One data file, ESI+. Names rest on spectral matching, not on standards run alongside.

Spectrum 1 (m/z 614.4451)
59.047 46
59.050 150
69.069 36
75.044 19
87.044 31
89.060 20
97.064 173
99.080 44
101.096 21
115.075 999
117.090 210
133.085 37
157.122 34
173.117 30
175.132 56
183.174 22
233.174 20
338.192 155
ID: Likely formula C30H60O11 ([M+NH4]+, ion C30H64NO11+). RT = 8.6 min.
Chance of each structure for C30H60O11 [M+NH4]+: CC(O)COC(C)COC(C)COC(C)COC(C)COC(C)COC(C)COC(C)COC(C)COCC1CO1 (in silico) 13%; something else 87%
Peak formulas, by exact mass: m/z 59.050 C3H7O+; m/z 97.064 C6H9O+; m/z 99.080 C6H11O+; m/z 115.075 C6H11O2+; m/z 117.090 C6H13O2+; m/z 175.132 C9H19O3+

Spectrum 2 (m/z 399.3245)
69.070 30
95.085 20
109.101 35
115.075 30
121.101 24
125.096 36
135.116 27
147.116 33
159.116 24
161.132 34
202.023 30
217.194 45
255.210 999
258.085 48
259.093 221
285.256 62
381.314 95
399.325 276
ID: The ion is C27H43O2+. Likely class: Prenol lipids. RT = 8.7 min.
Peak formulas, by exact mass: m/z 217.194 C16H25+; m/z 255.210 C19H27+; m/z 285.256 C21H33+; m/z 381.314 C27H41O+ (H2O lost); m/z 399.325 C27H43O2+ (precursor)

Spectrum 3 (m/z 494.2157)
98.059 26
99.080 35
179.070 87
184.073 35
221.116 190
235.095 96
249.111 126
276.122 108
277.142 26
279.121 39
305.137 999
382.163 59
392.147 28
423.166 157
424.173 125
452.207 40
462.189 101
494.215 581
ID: Ion formula probably C28H32NO7+. RT = 8.7 min.
Peak formulas, by exact mass: m/z 179.070 C10H11O3+; m/z 221.116 C13H17O3+; m/z 235.095 C13H15O4+; m/z 249.111 C14H17O4+; m/z 276.122 C15H18NO4+; m/z 305.137 C17H21O5+; m/z 382.163 C22H24NO5+; m/z 423.166 C24H25NO6+•; m/z 424.173 C24H26NO6+ (C4H6O lost); m/z 462.189 C27H28NO6+ (CH4O lost); m/z 494.215 C28H32NO7+ (precursor)

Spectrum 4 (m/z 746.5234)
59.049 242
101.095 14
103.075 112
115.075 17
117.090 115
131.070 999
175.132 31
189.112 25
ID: Likely formula C36H72O14 ([M+NH4]+, ion C36H76NO14+). Likely class: Organooxygen compounds. RT = 9.0 min.
Chance of each structure for C36H72O14 [M+NH4]+: CC(O)COC(C)COC(C)COC(C)COC(C)COC(C)COC(C)COC(C)COC(C)COC(C)COC(C)COCCC(=O)O 16%; something else 84%
Peak formulas, by exact mass: m/z 59.049 C3H7O+; m/z 103.075 C5H11O2+; m/z 117.090 C6H13O2+; m/z 131.070 C6H11O3+

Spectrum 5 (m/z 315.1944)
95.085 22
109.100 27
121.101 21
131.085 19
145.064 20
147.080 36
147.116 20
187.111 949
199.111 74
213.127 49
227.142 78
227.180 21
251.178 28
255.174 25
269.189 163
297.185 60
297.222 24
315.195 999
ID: C20H26O3, [M+H]+: 1,4a-dimethyl-9-oxo-7-propan-2-yl-3,4,10,10a-tetrahydro-2H-phenanthrene-1-carboxylic acid or an isomer (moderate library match). CC(C)c1ccc2c(c1)C(=O)CC1C(C)(C(=O)O)CCCC21C. Class: Lipids and lipid-like molecules / Prenol lipids. RT = 9.2 min.
Peak formulas, by exact mass: m/z 131.085 C10H11+; m/z 145.064 C10H9O+; m/z 147.080 C10H11O+; m/z 187.111 C13H15O+; m/z 199.111 C14H15O+; m/z 213.127 C15H17O+; m/z 227.142 C16H19O+ (C4H8O2 lost); m/z 251.178 C19H23+ (CH2O2 + H2O lost); m/z 269.189 C19H25O+ (CH2O2 lost); m/z 315.195 C20H27O3+ (precursor)

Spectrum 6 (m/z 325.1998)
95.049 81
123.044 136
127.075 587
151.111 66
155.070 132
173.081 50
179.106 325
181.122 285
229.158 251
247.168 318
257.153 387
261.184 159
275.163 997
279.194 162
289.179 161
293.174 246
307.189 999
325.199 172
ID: The ion is C18H29O5+. RT = 9.3 min.
Peak formulas, by exact mass: m/z 95.049 C6H7O+; m/z 123.044 C7H7O2+; m/z 127.075 C7H11O2+; m/z 151.111 C10H15O+; m/z 155.070 C8H11O3+; m/z 173.081 C8H13O4+; m/z 179.106 C11H15O2+; m/z 181.122 C11H17O2+; m/z 229.158 C16H21O+ (C2H8O4 lost); m/z 247.168 C16H23O2+ (C2H6O3 lost); m/z 257.153 C17H21O2+ (CH8O3 lost); m/z 261.184 C17H25O2+ (CH2O2 + H2O lost); m/z 275.163 C17H23O3+ (CH6O2 lost); m/z 279.194 C17H27O3+ (CH2O2 lost); m/z 289.179 C18H25O3+ (2 H2O lost); m/z 293.174 C17H25O4+ (CH4O lost); m/z 307.189 C18H27O4+ (H2O lost); m/z 325.199 C18H29O5+ (precursor)

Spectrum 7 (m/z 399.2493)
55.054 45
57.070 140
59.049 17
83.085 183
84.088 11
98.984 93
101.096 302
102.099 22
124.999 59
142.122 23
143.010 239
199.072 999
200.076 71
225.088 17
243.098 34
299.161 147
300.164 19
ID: Level 2: Tri(butoxyethyl)phosphate | C18H39O7P | [M+H]+ | CCCCOCCOP(=O)(OCCOCCCC)OCCOCCCC. RT = 9.6 min.
Peak formulas, by exact mass: m/z 57.070 C4H9+; m/z 59.049 C3H7O+; m/z 83.085 C6H11+; m/z 98.984 H4O4P+; m/z 101.096 C6H13O+; m/z 124.999 C2H6O4P+; m/z 143.010 C2H8O5P+; m/z 199.072 C6H16O5P+; m/z 225.088 C8H18O5P+; m/z 243.098 C8H20O6P+; m/z 299.161 C12H28O6P+

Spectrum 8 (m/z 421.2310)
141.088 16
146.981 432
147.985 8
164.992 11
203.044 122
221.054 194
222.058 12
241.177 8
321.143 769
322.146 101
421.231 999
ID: Likely formula C18H39O7P ([M+Na]+, ion C18H39NaO7P+). Likely class: Organic phosphoric acids and derivatives. RT = 9.6 min.
Chance of each structure for C18H39O7P [M+Na]+: Tri(butoxyethyl)phosphate, CCCCOCCOP(=O)(OCCOCCCC)OCCOCCCC 17%; something else 83%
Peak formulas, by exact mass: m/z 146.981 C2H5NaO4P+; m/z 203.044 C6H13NaO4P+; m/z 221.054 C6H15NaO5P+; m/z 321.143 C12H27NaO6P+; m/z 421.231 C18H39NaO7P+ (precursor)

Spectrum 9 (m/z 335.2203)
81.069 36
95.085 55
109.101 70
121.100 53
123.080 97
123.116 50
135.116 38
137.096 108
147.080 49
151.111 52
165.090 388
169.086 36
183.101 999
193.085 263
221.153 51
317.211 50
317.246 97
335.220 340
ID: The ion is C20H31O4+. RT = 9.6 min.
Peak formulas, by exact mass: m/z 95.085 C7H11+; m/z 109.101 C8H13+; m/z 121.100 C9H13+; m/z 123.080 C8H11O+; m/z 123.116 C9H15+; m/z 137.096 C9H13O+; m/z 147.080 C10H11O+; m/z 151.111 C10H15O+; m/z 165.090 C10H13O2+; m/z 183.101 C10H15O3+; m/z 193.085 C11H13O3+; m/z 221.153 C14H21O2+; m/z 335.220 C20H31O4+ (precursor)

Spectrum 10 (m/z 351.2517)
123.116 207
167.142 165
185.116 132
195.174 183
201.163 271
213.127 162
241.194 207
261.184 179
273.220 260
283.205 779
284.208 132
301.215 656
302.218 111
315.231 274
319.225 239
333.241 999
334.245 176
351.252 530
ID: The ion is C21H35O4+. Likely class: Prenol lipids. RT = 10.0 min.
Peak formulas, by exact mass: m/z 123.116 C9H15+; m/z 167.142 C11H19O+; m/z 185.116 C10H17O3+; m/z 195.174 C13H23O+; m/z 201.163 C15H21+; m/z 241.194 C18H25+; m/z 261.184 C17H25O2+ (C4H10O2 lost); m/z 273.220 C19H29O+ (C2H6O3 lost); m/z 283.205 C20H27O+ (CH8O3 lost); m/z 301.215 C20H29O2+ (CH6O2 lost); m/z 315.231 C21H31O2+ (2 H2O lost); m/z 319.225 C20H31O3+ (CH4O lost); m/z 333.241 C21H33O3+ (H2O lost); m/z 351.252 C21H35O4+ (precursor)

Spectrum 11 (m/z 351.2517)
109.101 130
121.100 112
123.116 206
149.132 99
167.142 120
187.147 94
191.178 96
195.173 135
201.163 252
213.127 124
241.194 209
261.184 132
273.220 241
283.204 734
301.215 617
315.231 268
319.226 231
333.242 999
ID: The ion is C21H35O4+. Likely class: Prenol lipids. RT = 10.0 min.
Peak formulas, by exact mass: m/z 109.101 C8H13+; m/z 121.100 C9H13+; m/z 123.116 C9H15+; m/z 149.132 C11H17+; m/z 167.142 C11H19O+; m/z 187.147 C14H19+; m/z 191.178 C14H23+; m/z 195.173 C13H23O+; m/z 201.163 C15H21+; m/z 241.194 C18H25+; m/z 261.184 C17H25O2+ (C4H10O2 lost); m/z 273.220 C19H29O+ (C2H6O3 lost); m/z 283.204 C20H27O+ (CH8O3 lost); m/z 301.215 C20H29O2+ (CH6O2 lost); m/z 315.231 C21H31O2+ (2 H2O lost); m/z 319.226 C20H31O3+ (CH4O lost); m/z 333.242 C21H33O3+ (H2O lost)

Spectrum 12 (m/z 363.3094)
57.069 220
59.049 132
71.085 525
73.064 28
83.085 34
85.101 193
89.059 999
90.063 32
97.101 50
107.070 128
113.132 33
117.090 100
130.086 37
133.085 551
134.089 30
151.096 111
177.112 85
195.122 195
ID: Level 2: 3,6,9,12-Tetraoxatetracosan-1-ol | C20H42O5 | [M+H]+ | CCCCCCCCCCCCOCCOCCOCCOCCO Branching and double-bond position are not determined by this spectrum. RT = 10.1 min.
Peak formulas, by exact mass: m/z 57.069 C4H9+; m/z 71.085 C5H11+; m/z 73.064 C4H9O+; m/z 83.085 C6H11+; m/z 85.101 C6H13+; m/z 97.101 C7H13+; m/z 107.070 C4H11O3+; m/z 113.132 C8H17+; m/z 117.090 C6H13O2+; m/z 151.096 C6H15O4+; m/z 195.122 C8H19O5+

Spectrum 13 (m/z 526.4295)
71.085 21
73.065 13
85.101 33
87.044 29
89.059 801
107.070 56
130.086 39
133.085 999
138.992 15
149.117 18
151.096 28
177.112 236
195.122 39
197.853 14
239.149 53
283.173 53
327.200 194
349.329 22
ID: Likely formula C27H56O8 ([M+NH4]+, ion C27H60NO8+). Likely class: Organooxygen compounds. RT = 10.3 min.
Chance of each structure for C27H56O8 [M+NH4]+: CCCCCCCCCCCCCOCCOCCOCCOCCOCCOCCOCCO 19%; CCCCCCCCCCCC(C)OCCOCCOCCOCCOCCOCCOCCO (in silico) 10%; something else 71%
Peak formulas, by exact mass: m/z 107.070 C4H11O3+; m/z 239.149 C10H23O6+; m/z 283.173 C12H27O7+; m/z 327.200 C14H31O8+

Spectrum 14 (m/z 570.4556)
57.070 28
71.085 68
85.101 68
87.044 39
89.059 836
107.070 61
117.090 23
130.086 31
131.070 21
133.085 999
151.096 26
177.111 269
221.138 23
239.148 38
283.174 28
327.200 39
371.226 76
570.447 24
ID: Likely formula C29H60O9 ([M+NH4]+, ion C29H64NO9+). Likely class: Organooxygen compounds. RT = 10.3 min.
Chance of each structure for C29H60O9 [M+NH4]+: CCCCCCCCCCCC(C)OCCOCCOCCOCCOCCOCCOCCOCCO 26%; CCCCCCCCCCCCCOCCOCCOCCOCCOCCOCCOCCOCCO 14%; CCCCCCCCCCC(CC)OCCOCCOCCOCCOCCOCCOCCOCCO (in silico) 4%; CCCCCCC(CCCCCC)OCCOCCOCCOCCOCCOCCOCCOCCO (in silico) 3%; something else 53%
Peak formulas, by exact mass: m/z 71.085 C5H11+; m/z 85.101 C6H13+; m/z 89.059 C4H9O2+; m/z 107.070 C4H11O3+; m/z 133.085 C6H13O3+; m/z 177.111 C8H17O4+; m/z 371.226 C16H35O9+

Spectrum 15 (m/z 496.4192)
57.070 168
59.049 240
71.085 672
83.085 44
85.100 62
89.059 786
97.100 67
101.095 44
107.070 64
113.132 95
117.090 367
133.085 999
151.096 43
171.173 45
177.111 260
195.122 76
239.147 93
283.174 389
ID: Likely formula C26H54O7 ([M+NH4]+, ion C26H58NO7+). Likely class: Organooxygen compounds. RT = 10.6 min.
Chance of each structure for C26H54O7 [M+NH4]+: 3,6,9,12,15,18-Hexaoxadotriacontan-1-ol, CCCCCCCCCCCCCCOCCOCCOCCOCCOCCOCCO 24%; something else 76%
Peak formulas, by exact mass: m/z 57.070 C4H9+; m/z 59.049 C3H7O+; m/z 71.085 C5H11+; m/z 83.085 C6H11+; m/z 85.100 C6H13+; m/z 97.100 C7H13+; m/z 101.095 C6H13O+; m/z 107.070 C4H11O3+; m/z 113.132 C8H17+; m/z 117.090 C6H13O2+; m/z 151.096 C6H15O4+; m/z 171.173 C11H23O+; m/z 195.122 C8H19O5+; m/z 239.147 C10H23O6+; m/z 283.174 C12H27O7+

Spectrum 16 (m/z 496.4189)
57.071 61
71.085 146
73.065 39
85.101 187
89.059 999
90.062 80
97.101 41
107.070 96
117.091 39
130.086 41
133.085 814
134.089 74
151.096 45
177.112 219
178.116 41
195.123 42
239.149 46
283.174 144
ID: Likely formula C26H54O7 ([M+NH4]+, ion C26H58NO7+). Likely class: Organooxygen compounds. RT = 10.8 min.
Chance of each structure for C26H54O7 [M+NH4]+: 3,6,9,12,15,18-Hexaoxadotriacontan-1-ol, CCCCCCCCCCCCCCOCCOCCOCCOCCOCCOCCO 55%; something else 45%
Peak formulas, by exact mass: m/z 57.071 C4H9+; m/z 71.085 C5H11+; m/z 85.101 C6H13+; m/z 97.101 C7H13+; m/z 107.070 C4H11O3+; m/z 151.096 C6H15O4+; m/z 283.174 C12H27O7+

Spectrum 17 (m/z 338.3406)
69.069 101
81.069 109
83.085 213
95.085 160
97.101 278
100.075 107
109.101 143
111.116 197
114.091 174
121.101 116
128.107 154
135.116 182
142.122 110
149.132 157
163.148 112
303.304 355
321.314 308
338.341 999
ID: C22H43NO, seen as [M+H]+: FA 22:1 amide. Belongs to fatty acid amide. RT = 11.5 min.
Peak formulas, by exact mass: m/z 81.069 C6H9+; m/z 83.085 C6H11+; m/z 95.085 C7H11+; m/z 97.101 C7H13+; m/z 100.075 C5H10NO+; m/z 109.101 C8H13+; m/z 111.116 C8H15+; m/z 114.091 C6H12NO+; m/z 121.101 C9H13+; m/z 128.107 C7H14NO+; m/z 135.116 C10H15+; m/z 142.122 C8H16NO+; m/z 149.132 C11H17+; m/z 163.148 C12H19+; m/z 303.304 C22H39+ (H2O + NH3 lost); m/z 321.314 C22H41O+ (NH3 lost); m/z 338.341 C22H44NO+ (precursor)

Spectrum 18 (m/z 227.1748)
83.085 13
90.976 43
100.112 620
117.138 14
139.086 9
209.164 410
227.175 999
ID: The ion is C12H23N2O2+. RT = 12.0 min.
Peak formulas, by exact mass: m/z 100.112 C6H14N+; m/z 209.164 C12H21N2O+ (H2O lost); m/z 227.175 C12H23N2O2+ (precursor)

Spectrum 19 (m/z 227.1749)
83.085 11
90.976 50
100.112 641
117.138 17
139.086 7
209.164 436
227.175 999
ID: The ion is C12H23N2O2+. RT = 12.1 min.
Peak formulas, by exact mass: m/z 100.112 C6H14N+; m/z 209.164 C12H21N2O+ (H2O lost); m/z 227.175 C12H23N2O2+ (precursor)

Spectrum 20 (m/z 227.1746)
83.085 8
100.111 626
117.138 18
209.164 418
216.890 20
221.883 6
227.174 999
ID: The ion is C12H23N2O2+. RT = 14.1 min.
Peak formulas, by exact mass: m/z 100.111 C6H14N+; m/z 209.164 C12H21N2O+ (H2O lost); m/z 227.174 C12H23N2O2+ (precursor)

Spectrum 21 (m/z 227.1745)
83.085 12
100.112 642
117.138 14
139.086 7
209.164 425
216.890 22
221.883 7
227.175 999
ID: The ion is C12H23N2O2+. RT = 14.1 min.
Peak formulas, by exact mass: m/z 100.112 C6H14N+; m/z 209.164 C12H21N2O+ (H2O lost); m/z 227.175 C12H23N2O2+ (precursor)

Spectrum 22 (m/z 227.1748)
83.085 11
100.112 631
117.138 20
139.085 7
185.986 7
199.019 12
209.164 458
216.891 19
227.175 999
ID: The ion is C12H23N2O2+. RT = 14.3 min.
Peak formulas, by exact mass: m/z 100.112 C6H14N+; m/z 209.164 C12H21N2O+ (H2O lost); m/z 227.175 C12H23N2O2+ (precursor)

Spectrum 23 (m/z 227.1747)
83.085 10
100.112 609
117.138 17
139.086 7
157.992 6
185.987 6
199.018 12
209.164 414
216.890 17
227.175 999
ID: The ion is C12H23N2O2+. RT = 14.3 min.
Peak formulas, by exact mass: m/z 100.112 C6H14N+; m/z 209.164 C12H21N2O+ (H2O lost); m/z 227.175 C12H23N2O2+ (precursor)

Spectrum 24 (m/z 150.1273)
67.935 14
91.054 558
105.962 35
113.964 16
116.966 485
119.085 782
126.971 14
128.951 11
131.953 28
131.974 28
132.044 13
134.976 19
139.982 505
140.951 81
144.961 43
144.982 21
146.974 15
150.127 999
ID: The ion is C10H16N+. Likely class: Benzene and substituted derivatives. RT = 14.3 min.
Peak formulas, by exact mass: m/z 91.054 C7H7+ (C3H9N lost); m/z 119.085 C9H11+ (CH5N lost); m/z 150.127 C10H16N+ (precursor)

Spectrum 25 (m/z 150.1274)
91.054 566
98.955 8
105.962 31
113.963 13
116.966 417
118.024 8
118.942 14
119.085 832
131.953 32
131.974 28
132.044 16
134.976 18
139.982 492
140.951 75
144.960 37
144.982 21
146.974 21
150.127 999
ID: The ion is C10H16N+. RT = 14.4 min.
Peak formulas, by exact mass: m/z 91.054 C7H7+ (C3H9N lost); m/z 119.085 C9H11+ (CH5N lost); m/z 150.127 C10H16N+ (precursor)

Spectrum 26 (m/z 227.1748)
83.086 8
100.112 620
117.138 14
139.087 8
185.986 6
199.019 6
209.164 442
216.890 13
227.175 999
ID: The ion is C12H23N2O2+. RT = 14.5 min.
Peak formulas, by exact mass: m/z 100.112 C6H14N+; m/z 209.164 C12H21N2O+ (H2O lost); m/z 227.175 C12H23N2O2+ (precursor)

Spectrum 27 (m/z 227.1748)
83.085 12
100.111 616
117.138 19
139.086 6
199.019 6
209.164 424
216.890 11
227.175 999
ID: The ion is C12H23N2O2+. RT = 14.5 min.
Peak formulas, by exact mass: m/z 100.111 C6H14N+; m/z 209.164 C12H21N2O+ (H2O lost); m/z 227.175 C12H23N2O2+ (precursor)

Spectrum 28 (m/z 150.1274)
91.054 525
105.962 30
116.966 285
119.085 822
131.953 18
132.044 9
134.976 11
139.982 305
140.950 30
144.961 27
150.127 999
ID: The ion is C10H16N+. Likely class: Benzene and substituted derivatives. RT = 14.5 min.
Peak formulas, by exact mass: m/z 91.054 C7H7+ (C3H9N lost); m/z 119.085 C9H11+ (CH5N lost); m/z 150.127 C10H16N+ (precursor)

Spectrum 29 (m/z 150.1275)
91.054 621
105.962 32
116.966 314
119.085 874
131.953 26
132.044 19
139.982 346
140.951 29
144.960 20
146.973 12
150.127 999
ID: The ion is C10H16N+. Likely class: Benzene and substituted derivatives. RT = 14.6 min.
Peak formulas, by exact mass: m/z 91.054 C7H7+ (C3H9N lost); m/z 119.085 C9H11+ (CH5N lost); m/z 150.127 C10H16N+ (precursor)

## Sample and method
Source given for the study: environmental samples
Instrument: LTQ Orbitrap Elite
Sample: material: sea spray aerosol on filter
Data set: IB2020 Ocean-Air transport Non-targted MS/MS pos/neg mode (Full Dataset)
